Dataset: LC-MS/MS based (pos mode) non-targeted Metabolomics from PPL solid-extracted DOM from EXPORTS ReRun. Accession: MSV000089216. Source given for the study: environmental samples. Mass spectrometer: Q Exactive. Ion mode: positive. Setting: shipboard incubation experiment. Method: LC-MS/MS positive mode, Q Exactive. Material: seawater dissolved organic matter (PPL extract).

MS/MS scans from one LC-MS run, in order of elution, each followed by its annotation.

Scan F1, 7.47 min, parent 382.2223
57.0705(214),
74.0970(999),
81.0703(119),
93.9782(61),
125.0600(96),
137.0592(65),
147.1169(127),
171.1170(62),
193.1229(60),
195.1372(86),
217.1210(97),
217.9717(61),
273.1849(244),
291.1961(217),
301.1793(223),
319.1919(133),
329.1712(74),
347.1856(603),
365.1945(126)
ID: Composition C20H32NO6+; not identified further.
Peaks: 347.1856 C20H27O5+ (H2O + NH3 lost); 319.1919 C19H27O4+ (CH5NO2 lost); 291.1961 C18H27O3+ (C2H5NO3 lost); 273.1849 C18H25O2+; 193.1229 C12H17O2+; 171.1170 C13H15+; 147.1169 C11H15+; 137.0592 C8H9O2+; 125.0600 C7H9O2+; 81.0703 C6H9+; 57.0705 C4H9+

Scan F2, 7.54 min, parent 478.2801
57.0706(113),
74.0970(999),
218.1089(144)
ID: Unknown.

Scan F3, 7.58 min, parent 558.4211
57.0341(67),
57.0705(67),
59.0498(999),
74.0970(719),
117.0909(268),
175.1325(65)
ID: Composition C27H60NO10+; not identified further.
Peaks: 175.1325 C9H19O3+; 117.0909 C6H13O2+; 59.0498 C3H7O+; 57.0705 C4H9+; 57.0341 C3H5O+
